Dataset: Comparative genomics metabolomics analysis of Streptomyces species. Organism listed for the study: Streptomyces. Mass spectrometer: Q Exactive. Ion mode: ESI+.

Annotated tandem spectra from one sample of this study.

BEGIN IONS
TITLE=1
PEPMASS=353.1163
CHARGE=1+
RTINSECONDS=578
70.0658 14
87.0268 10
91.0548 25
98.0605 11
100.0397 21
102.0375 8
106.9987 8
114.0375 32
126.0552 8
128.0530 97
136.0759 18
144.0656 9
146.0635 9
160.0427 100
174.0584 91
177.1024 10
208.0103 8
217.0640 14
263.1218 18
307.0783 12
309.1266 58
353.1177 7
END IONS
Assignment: C16H21N2O5S+; most likely C16H20N2O5S as [M+H]+. No structure assigned. Class: Carboxylic acids and derivatives.
Annotated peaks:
  70.0658 C4H8N+
  87.0268 C4H7S+
  91.0548 C7H7+
  98.0605 C5H8NO+
  100.0397 C4H6NO2+
  102.0375 C4H8NS+
  106.9987 C2H3O5+
  114.0375 C5H8NS+
  126.0552 C6H8NO2+
  128.0530 C6H10NS+
  136.0759 C8H10NO+
  144.0656 C6H10NO3+
  146.0635 C6H12NOS+
  160.0427 C6H10NO2S+ (loss of C10H11NO3)
  174.0584 C7H12NO2S+ (loss of C9H9NO3)
  177.1024 C10H13N2O+ (loss of C6H8O4S)
  217.0640 C8H13N2O3S+ (loss of C8H8O2)
  263.1218 C14H19N2OS+ (loss of C2H2O4)
  353.1177 C16H21N2O5S+ (precursor)
Chance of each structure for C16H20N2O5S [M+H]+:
  Benzylpenicilloic acid, CC1(C)SC(C(NC(=O)Cc2ccccc2)C(=O)O)NC1C(=O)O, p=0.61
  CC1(C)C(C(=O)O)N2C(=O)C(NC(=O)Cc3ccccc3)C2[SH]1O, p=0.07
  something else, p=0.32

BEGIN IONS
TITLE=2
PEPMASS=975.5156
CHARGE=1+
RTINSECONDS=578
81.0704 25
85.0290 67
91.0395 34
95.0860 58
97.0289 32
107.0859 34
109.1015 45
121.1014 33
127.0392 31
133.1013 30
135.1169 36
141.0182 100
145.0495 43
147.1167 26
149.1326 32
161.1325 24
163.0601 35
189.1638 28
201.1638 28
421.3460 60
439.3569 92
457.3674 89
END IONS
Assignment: C48H79O20+; most likely C48H78O20 as [M+H]+. No structure assigned.
Annotated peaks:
  81.0704 C6H9+
  85.0290 C4H5O2+
  91.0395 C3H7O3+
  95.0860 C7H11+
  97.0289 C5H5O2+
  107.0859 C8H11+
  109.1015 C8H13+
  121.1014 C9H13+
  127.0392 C6H7O3+
  133.1013 C10H13+
  135.1169 C10H15+
  141.0182 C6H5O4+
  145.0495 C6H9O4+
  147.1167 C11H15+
  149.1326 C11H17+
  161.1325 C12H17+
  163.0601 C6H11O5+
  189.1638 C14H21+
  201.1638 C15H21+

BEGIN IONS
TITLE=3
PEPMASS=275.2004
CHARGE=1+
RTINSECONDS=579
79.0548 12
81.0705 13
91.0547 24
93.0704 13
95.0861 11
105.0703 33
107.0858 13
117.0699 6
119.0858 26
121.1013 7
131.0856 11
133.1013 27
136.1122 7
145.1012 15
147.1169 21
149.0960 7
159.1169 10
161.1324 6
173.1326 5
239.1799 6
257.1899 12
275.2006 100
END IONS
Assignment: Composition C18H27O2+; not identified further. Class: Fatty Acyls.
Annotated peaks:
  79.0548 C6H7+ (loss of C12H20O2)
  81.0705 C6H9+ (loss of C12H18O2)
  91.0547 C7H7+ (loss of C11H20O2)
  93.0704 C7H9+ (loss of C11H18O2)
  95.0861 C7H11+ (loss of C11H16O2)
  105.0703 C8H9+ (loss of C10H18O2)
  107.0858 C8H11+ (loss of C10H16O2)
  117.0699 C9H9+ (loss of C9H18O2)
  119.0858 C9H11+ (loss of C9H16O2)
  121.1013 C9H13+ (loss of C9H14O2)
  131.0856 C10H11+ (loss of C8H16O2)
  133.1013 C10H13+ (loss of C8H14O2)
  145.1012 C11H13+ (loss of C7H14O2)
  147.1169 C11H15+ (loss of C7H12O2)
  149.0960 C10H13O+ (loss of C8H14O)
  159.1169 C12H15+ (loss of C6H12O2)
  161.1324 C12H17+ (loss of C6H10O2)
  173.1326 C13H17+ (loss of C5H10O2)
  239.1799 C18H23+ (loss of 2 H2O)
  257.1899 C18H25O+ (loss of H2O)
  275.2006 C18H27O2+ (precursor)

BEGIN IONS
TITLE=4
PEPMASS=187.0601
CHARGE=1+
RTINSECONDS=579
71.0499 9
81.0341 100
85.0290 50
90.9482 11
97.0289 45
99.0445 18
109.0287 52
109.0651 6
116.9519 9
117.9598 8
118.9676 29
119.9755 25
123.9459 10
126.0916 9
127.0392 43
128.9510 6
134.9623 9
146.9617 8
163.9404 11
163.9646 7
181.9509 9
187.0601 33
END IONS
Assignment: Composition C8H11O5+; not identified further.
Annotated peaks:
  71.0499 C4H7O+ (loss of C4H4O4)
  81.0341 C5H5O+ (loss of C3H6O4)
  85.0290 C4H5O2+ (loss of C4H6O3)
  97.0289 C5H5O2+ (loss of C3H6O3)
  99.0445 C5H7O2+ (loss of C3H4O3)
  109.0287 C6H5O2+ (loss of C2H6O3)
  109.0651 C7H9O+ (loss of CH2O4)
  127.0392 C6H7O3+ (loss of C2H4O2)
  187.0601 C8H11O5+ (precursor)
Chance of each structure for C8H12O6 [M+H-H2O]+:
  CC(=O)OC1C(O)C2COC(O2)C1O, p=0.24
  CC(=O)OC1C2OCC(O2)C(O)C1O, p=0.17
  something else, p=0.59

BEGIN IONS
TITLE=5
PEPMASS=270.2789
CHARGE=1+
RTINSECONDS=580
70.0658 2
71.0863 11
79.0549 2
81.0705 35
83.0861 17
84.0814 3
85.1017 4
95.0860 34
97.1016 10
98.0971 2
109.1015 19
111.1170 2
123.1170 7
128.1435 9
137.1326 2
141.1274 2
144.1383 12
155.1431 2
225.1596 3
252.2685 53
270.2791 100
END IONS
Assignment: C17H36NO+; most likely C17H35NO as [M+H]+. No structure assigned.
Annotated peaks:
  70.0658 C4H8N+
  71.0863 C5H11+ (loss of C12H25NO)
  81.0705 C6H9+ (loss of C11H27NO)
  83.0861 C6H11+ (loss of C11H25NO)
  84.0814 C5H10N+ (loss of C12H26O)
  85.1017 C6H13+ (loss of C11H23NO)
  95.0860 C7H11+ (loss of C10H25NO)
  97.1016 C7H13+ (loss of C10H23NO)
  98.0971 C6H12N+ (loss of C11H24O)
  109.1015 C8H13+ (loss of C9H23NO)
  123.1170 C9H15+ (loss of C8H21NO)
  128.1435 C8H18N+ (loss of C9H18O)
  141.1274 C9H17O+ (loss of C8H19N)
  144.1383 C8H18NO+ (loss of C9H18)
  252.2685 C17H34N+ (loss of H2O)
  270.2791 C17H36NO+ (precursor)

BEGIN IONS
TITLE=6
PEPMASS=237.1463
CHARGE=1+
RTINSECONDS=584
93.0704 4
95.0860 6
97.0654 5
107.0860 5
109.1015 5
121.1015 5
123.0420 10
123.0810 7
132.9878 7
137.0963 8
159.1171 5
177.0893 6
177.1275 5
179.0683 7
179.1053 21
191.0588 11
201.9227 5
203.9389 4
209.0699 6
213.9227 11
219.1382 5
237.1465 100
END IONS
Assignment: Composition C12H22NaO3+; not identified further. Another ion of the same compound would help confirm this.
Annotated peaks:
  93.0704 C7H9+ (loss of C5H13NaO3)
  95.0860 C7H11+ (loss of C5H11NaO3)
  97.0654 C6H9O+ (loss of C6H13NaO2)
  107.0860 C8H11+ (loss of C4H11NaO3)
  109.1015 C8H13+ (loss of C4H9NaO3)
  121.1015 C9H13+ (loss of C3H9NaO3)
  123.0420 C5H8NaO2+ (loss of C7H14O)
  123.0810 C8H11O+ (loss of C4H11NaO2)
  137.0963 C9H13O+ (loss of C3H9NaO2)
  159.1171 C12H15+ (loss of H7NaO3)
  177.0893 C9H14NaO2+ (loss of C3H8O)
  177.1275 C12H17O+ (loss of H5NaO2)
  179.0683 C8H12NaO3+ (loss of C4H10)
  179.1053 C9H16NaO2+ (loss of C3H6O)
  237.1465 C12H22NaO3+ (precursor)

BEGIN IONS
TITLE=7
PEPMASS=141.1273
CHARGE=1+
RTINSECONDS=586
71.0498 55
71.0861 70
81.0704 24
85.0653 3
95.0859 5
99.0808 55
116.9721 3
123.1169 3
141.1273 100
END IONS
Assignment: Composition C9H17O+; not identified further.
Annotated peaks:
  71.0498 C4H7O+ (loss of C5H10)
  71.0861 C5H11+ (loss of C4H6O)
  81.0704 C6H9+ (loss of C3H8O)
  85.0653 C5H9O+ (loss of C4H8)
  95.0859 C7H11+ (loss of C2H6O)
  99.0808 C6H11O+ (loss of C3H6)
  141.1273 C9H17O+ (precursor)

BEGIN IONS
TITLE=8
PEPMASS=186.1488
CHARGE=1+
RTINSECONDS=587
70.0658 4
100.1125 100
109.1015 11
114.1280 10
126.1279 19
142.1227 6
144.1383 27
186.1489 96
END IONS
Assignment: Composition C10H20NO2+; not identified further.
Annotated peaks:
  100.1125 C6H14N+ (loss of C4H6O2)
  109.1015 C8H13+ (loss of C2H7NO2)
  114.1280 C7H16N+ (loss of C3H4O2)
  126.1279 C8H16N+ (loss of C2H4O2)
  142.1227 C8H16NO+ (loss of C2H4O)
  144.1383 C8H18NO+ (loss of C2H2O)
  186.1489 C10H20NO2+ (precursor)

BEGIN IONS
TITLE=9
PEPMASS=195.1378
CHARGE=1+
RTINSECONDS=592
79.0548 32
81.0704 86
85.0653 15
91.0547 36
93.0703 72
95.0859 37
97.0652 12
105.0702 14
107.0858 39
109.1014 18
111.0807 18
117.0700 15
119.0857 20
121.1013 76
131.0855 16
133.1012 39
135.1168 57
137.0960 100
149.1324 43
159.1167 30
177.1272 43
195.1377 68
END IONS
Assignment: Composition C12H19O2+; not identified further.
Annotated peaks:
  79.0548 C6H7+ (loss of C6H12O2)
  81.0704 C6H9+ (loss of C6H10O2)
  85.0653 C5H9O+ (loss of C7H10O)
  91.0547 C7H7+ (loss of C5H12O2)
  93.0703 C7H9+ (loss of C5H10O2)
  95.0859 C7H11+ (loss of C5H8O2)
  97.0652 C6H9O+ (loss of C6H10O)
  105.0702 C8H9+ (loss of C4H10O2)
  107.0858 C8H11+ (loss of C4H8O2)
  109.1014 C8H13+ (loss of C4H6O2)
  111.0807 C7H11O+ (loss of C5H8O)
  117.0700 C9H9+ (loss of C3H10O2)
  119.0857 C9H11+ (loss of C3H8O2)
  121.1013 C9H13+ (loss of C3H6O2)
  131.0855 C10H11+ (loss of C2H8O2)
  133.1012 C10H13+ (loss of C2H6O2)
  135.1168 C10H15+ (loss of C2H4O2)
  137.0960 C9H13O+ (loss of C3H6O)
  149.1324 C11H17+ (loss of CH2O2)
  159.1167 C12H15+ (loss of 2 H2O)
  177.1272 C12H17O+ (loss of H2O)
  195.1377 C12H19O2+ (precursor)

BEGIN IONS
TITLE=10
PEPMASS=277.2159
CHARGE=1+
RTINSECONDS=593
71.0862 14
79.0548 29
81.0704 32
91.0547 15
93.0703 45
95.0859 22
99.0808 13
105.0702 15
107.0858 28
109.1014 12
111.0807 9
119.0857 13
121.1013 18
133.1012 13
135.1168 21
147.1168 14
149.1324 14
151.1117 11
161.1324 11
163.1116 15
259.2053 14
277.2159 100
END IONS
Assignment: Composition C18H29O2+; not identified further.
Annotated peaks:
  71.0862 C5H11+
  79.0548 C6H7+ (loss of C12H22O2)
  81.0704 C6H9+ (loss of C12H20O2)
  91.0547 C7H7+ (loss of C11H22O2)
  93.0703 C7H9+ (loss of C11H20O2)
  95.0859 C7H11+ (loss of C11H18O2)
  99.0808 C6H11O+ (loss of C12H18O)
  105.0702 C8H9+ (loss of C10H20O2)
  107.0858 C8H11+ (loss of C10H18O2)
  109.1014 C8H13+ (loss of C10H16O2)
  111.0807 C7H11O+ (loss of C11H18O)
  119.0857 C9H11+ (loss of C9H18O2)
  121.1013 C9H13+ (loss of C9H16O2)
  133.1012 C10H13+ (loss of C8H16O2)
  135.1168 C10H15+ (loss of C8H14O2)
  147.1168 C11H15+ (loss of C7H14O2)
  149.1324 C11H17+ (loss of C7H12O2)
  151.1117 C10H15O+ (loss of C8H14O)
  161.1324 C12H17+ (loss of C6H12O2)
  163.1116 C11H15O+ (loss of C7H14O)
  277.2159 C18H29O2+ (precursor)

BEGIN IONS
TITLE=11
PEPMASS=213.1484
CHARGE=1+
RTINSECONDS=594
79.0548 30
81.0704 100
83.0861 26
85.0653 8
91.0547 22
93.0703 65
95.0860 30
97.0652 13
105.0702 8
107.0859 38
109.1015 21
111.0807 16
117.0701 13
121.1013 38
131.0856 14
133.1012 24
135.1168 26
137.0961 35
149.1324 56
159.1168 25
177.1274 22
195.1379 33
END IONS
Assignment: Composition C12H21O3+; not identified further.
Annotated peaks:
  79.0548 C6H7+ (loss of C6H14O3)
  81.0704 C6H9+ (loss of C6H12O3)
  83.0861 C6H11+ (loss of C6H10O3)
  85.0653 C5H9O+ (loss of C7H12O2)
  91.0547 C7H7+ (loss of C5H14O3)
  93.0703 C7H9+ (loss of C5H12O3)
  95.0860 C7H11+ (loss of C5H10O3)
  97.0652 C6H9O+ (loss of C6H12O2)
  105.0702 C8H9+ (loss of C4H12O3)
  107.0859 C8H11+ (loss of C4H10O3)
  109.1015 C8H13+ (loss of C4H8O3)
  111.0807 C7H11O+ (loss of C5H10O2)
  117.0701 C9H9+ (loss of C3H12O3)
  121.1013 C9H13+ (loss of C3H8O3)
  131.0856 C10H11+ (loss of C2H10O3)
  133.1012 C10H13+ (loss of C2H8O3)
  135.1168 C10H15+ (loss of C2H6O3)
  137.0961 C9H13O+ (loss of C3H8O2)
  149.1324 C11H17+ (loss of CH2O2 + H2O)
  159.1168 C12H15+ (loss of 3 H2O)
  177.1274 C12H17O+ (loss of 2 H2O)
  195.1379 C12H19O2+ (loss of H2O)

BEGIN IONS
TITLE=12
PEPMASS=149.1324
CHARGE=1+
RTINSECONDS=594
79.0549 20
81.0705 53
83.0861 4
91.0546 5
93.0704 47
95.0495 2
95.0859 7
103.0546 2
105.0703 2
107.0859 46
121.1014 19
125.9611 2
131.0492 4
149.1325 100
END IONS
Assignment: Composition C11H17+; not identified further.
Annotated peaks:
  79.0549 C6H7+ (loss of C5H10)
  81.0705 C6H9+ (loss of C5H8)
  83.0861 C6H11+ (loss of C5H6)
  91.0546 C7H7+ (loss of C4H10)
  93.0704 C7H9+ (loss of C4H8)
  95.0859 C7H11+ (loss of C4H6)
  105.0703 C8H9+ (loss of C3H8)
  107.0859 C8H11+ (loss of C3H6)
  121.1014 C9H13+ (loss of C2H4)
  149.1325 C11H17+ (precursor)

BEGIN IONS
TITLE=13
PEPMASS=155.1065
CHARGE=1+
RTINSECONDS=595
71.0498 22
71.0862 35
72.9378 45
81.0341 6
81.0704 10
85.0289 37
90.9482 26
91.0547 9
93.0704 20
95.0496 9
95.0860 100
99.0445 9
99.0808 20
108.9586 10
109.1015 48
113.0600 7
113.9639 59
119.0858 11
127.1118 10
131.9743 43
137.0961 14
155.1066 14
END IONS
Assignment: Composition C9H15O2+; not identified further.
Annotated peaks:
  71.0498 C4H7O+ (loss of C5H8O)
  71.0862 C5H11+ (loss of C4H4O2)
  81.0341 C5H5O+ (loss of C4H10O)
  81.0704 C6H9+ (loss of C3H6O2)
  85.0289 C4H5O2+ (loss of C5H10)
  91.0547 C7H7+ (loss of C2H8O2)
  93.0704 C7H9+ (loss of C2H6O2)
  95.0496 C6H7O+ (loss of C3H8O)
  95.0860 C7H11+ (loss of C2H4O2)
  99.0445 C5H7O2+ (loss of C4H8)
  99.0808 C6H11O+ (loss of C3H4O)
  109.1015 C8H13+ (loss of CH2O2)
  113.0600 C6H9O2+ (loss of C3H6)
  119.0858 C9H11+ (loss of 2 H2O)
  127.1118 C8H15O+ (loss of CO)
  137.0961 C9H13O+ (loss of H2O)
  155.1066 C9H15O2+ (precursor)
Chance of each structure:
  5-pentyl-3H-furan-2-one, CCCCCC1=CCC(=O)O1 as [M+H]+, p=0.08
  4-oxononanoic acid, CCCCCC(=O)CCC(=O)O as [M+H-H2O]+, p=0.06
  something else, p=0.86

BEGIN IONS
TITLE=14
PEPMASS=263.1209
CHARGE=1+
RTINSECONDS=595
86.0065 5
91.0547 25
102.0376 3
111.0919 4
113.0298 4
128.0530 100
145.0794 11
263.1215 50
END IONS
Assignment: Best ion formula, uncertain: C14H19N2OS+.
Annotated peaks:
  86.0065 C3H4NS+ (loss of C11H15NO)
  91.0547 C7H7+ (loss of C7H12N2OS)
  111.0919 C6H11N2+ (loss of C8H8OS)
  128.0530 C6H10NS+ (loss of C8H9NO)
  145.0794 C6H13N2S+ (loss of C8H6O)
  263.1215 C14H19N2OS+ (precursor)

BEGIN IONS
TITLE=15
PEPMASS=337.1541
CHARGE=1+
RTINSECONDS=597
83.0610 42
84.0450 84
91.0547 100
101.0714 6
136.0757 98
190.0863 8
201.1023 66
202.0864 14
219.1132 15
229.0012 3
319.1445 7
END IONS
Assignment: Composition C20H21N2O3+; not identified further.
Annotated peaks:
  83.0610 C4H7N2+
  84.0450 C4H6NO+
  91.0547 C7H7+
  101.0714 C4H9N2O+
  136.0757 C8H10NO+
  190.0863 C11H12NO2+ (loss of C9H9NO)
  201.1023 C12H13N2O+ (loss of C8H8O2)
  202.0864 C12H12NO2+ (loss of C8H9NO)
  219.1132 C12H15N2O2+ (loss of C8H6O)
  319.1445 C20H19N2O2+ (loss of H2O)

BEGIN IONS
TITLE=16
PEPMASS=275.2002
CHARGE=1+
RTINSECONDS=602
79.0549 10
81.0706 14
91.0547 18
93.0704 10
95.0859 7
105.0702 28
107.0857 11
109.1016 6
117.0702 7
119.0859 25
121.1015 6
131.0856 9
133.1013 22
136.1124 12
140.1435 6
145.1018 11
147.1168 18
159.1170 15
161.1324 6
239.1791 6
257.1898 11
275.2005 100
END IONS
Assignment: Composition C18H27O2+; not identified further. Class: Fatty Acyls.
Annotated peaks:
  79.0549 C6H7+ (loss of C12H20O2)
  81.0706 C6H9+ (loss of C12H18O2)
  91.0547 C7H7+ (loss of C11H20O2)
  93.0704 C7H9+ (loss of C11H18O2)
  95.0859 C7H11+ (loss of C11H16O2)
  105.0702 C8H9+ (loss of C10H18O2)
  107.0857 C8H11+ (loss of C10H16O2)
  109.1016 C8H13+ (loss of C10H14O2)
  117.0702 C9H9+ (loss of C9H18O2)
  119.0859 C9H11+ (loss of C9H16O2)
  121.1015 C9H13+ (loss of C9H14O2)
  131.0856 C10H11+ (loss of C8H16O2)
  133.1013 C10H13+ (loss of C8H14O2)
  145.1018 C11H13+ (loss of C7H14O2)
  147.1168 C11H15+ (loss of C7H12O2)
  159.1170 C12H15+ (loss of C6H12O2)
  161.1324 C12H17+ (loss of C6H10O2)
  275.2005 C18H27O2+ (precursor)

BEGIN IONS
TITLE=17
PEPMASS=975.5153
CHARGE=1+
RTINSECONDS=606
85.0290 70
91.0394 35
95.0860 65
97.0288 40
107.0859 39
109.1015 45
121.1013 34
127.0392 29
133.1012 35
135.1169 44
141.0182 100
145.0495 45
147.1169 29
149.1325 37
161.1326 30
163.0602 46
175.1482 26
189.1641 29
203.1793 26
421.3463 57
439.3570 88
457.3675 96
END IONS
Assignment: C48H79O20+; most likely C48H78O20 as [M+H]+. No structure assigned.
Annotated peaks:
  85.0290 C4H5O2+
  91.0394 C3H7O3+
  95.0860 C7H11+
  97.0288 C5H5O2+
  107.0859 C8H11+
  109.1015 C8H13+
  121.1013 C9H13+
  127.0392 C6H7O3+
  133.1012 C10H13+
  135.1169 C10H15+
  141.0182 C6H5O4+
  145.0495 C6H9O4+
  147.1169 C11H15+
  149.1325 C11H17+
  161.1326 C12H17+
  163.0602 C6H11O5+
  175.1482 C13H19+
  189.1641 C14H21+
  203.1793 C15H23+

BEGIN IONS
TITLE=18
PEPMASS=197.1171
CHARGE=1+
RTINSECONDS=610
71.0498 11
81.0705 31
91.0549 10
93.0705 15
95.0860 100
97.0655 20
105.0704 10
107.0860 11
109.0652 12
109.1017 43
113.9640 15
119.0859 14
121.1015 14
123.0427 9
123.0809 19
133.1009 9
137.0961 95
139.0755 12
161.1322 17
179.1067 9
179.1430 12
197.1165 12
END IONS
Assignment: Composition C11H17O3+; not identified further.
Annotated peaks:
  71.0498 C4H7O+ (loss of C7H10O2)
  81.0705 C6H9+ (loss of C5H8O3)
  91.0549 C7H7+ (loss of C4H10O3)
  93.0705 C7H9+ (loss of C4H8O3)
  95.0860 C7H11+ (loss of C4H6O3)
  97.0655 C6H9O+ (loss of C5H8O2)
  105.0704 C8H9+ (loss of C3H8O3)
  107.0860 C8H11+ (loss of C3H6O3)
  109.0652 C7H9O+ (loss of C4H8O2)
  109.1017 C8H13+ (loss of C3H4O3)
  119.0859 C9H11+ (loss of C2H6O3)
  121.1015 C9H13+ (loss of C2H4O3)
  123.0809 C8H11O+ (loss of C3H6O2)
  133.1009 C10H13+ (loss of CH2O2 + H2O)
  137.0961 C9H13O+ (loss of C2H4O2)
  139.0755 C8H11O2+ (loss of C3H6O)
  179.1067 C11H15O2+ (loss of H2O)
  197.1165 C11H17O3+ (precursor)

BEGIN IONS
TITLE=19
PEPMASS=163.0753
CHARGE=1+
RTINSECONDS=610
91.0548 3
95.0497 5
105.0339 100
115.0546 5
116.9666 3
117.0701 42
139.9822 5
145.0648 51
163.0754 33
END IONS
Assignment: C10H11O2+; most likely C10H10O2 as [M+H]+. No structure assigned.
Annotated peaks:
  95.0497 C6H7O+ (loss of C4H4O)
  105.0339 C7H5O+ (loss of C3H6O)
  115.0546 C9H7+ (loss of CH4O2)
  117.0701 C9H9+ (loss of CH2O2)
  145.0648 C10H9O+ (loss of H2O)
  163.0754 C10H11O2+ (precursor)
Chance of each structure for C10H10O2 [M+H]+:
  Benzoylacetone, CC(=O)CC(=O)c1ccccc1, p=0.06
  4-oxo-4-phenylbutanal, O=CCCC(=O)c1ccccc1, p=0.03
  Allyl benzoate, C=CCOC(=O)c1ccccc1, p=0.03
  something else, p=0.88

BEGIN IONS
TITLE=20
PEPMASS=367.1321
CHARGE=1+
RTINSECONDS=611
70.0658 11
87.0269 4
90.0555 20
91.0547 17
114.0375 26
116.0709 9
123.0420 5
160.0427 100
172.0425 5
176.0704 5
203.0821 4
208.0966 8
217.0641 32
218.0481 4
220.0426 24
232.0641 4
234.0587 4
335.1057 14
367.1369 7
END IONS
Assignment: C17H23N2O5S+; most likely C17H22N2O5S as [M+H]+. No structure assigned. Class: Carboxylic acids and derivatives.
Annotated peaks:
  70.0658 C4H8N+
  87.0269 C4H7S+
  90.0555 C3H8NO2+
  91.0547 C7H7+
  114.0375 C5H8NS+
  116.0709 C5H10NO2+
  160.0427 C6H10NO2S+
  172.0425 C7H10NO2S+ (loss of C10H13NO3)
  176.0704 C10H10NO2+ (loss of C7H13NO3S)
  203.0821 C11H11N2O2+ (loss of C6H12O3S)
  208.0966 C11H14NO3+ (loss of C6H9NO2S)
  217.0641 C8H13N2O3S+ (loss of C9H10O2)
  220.0426 C11H10NO2S+ (loss of C6H13NO3)
  234.0587 C12H12NO2S+ (loss of C5H11NO3)
  367.1369 C17H23N2O5S+ (precursor)
Chance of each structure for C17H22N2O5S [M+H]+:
  COC(=O)C(NC(=O)Cc1ccccc1)C1NC(C(=O)O)C(C)(C)S1, p=0.55
  something else, p=0.45
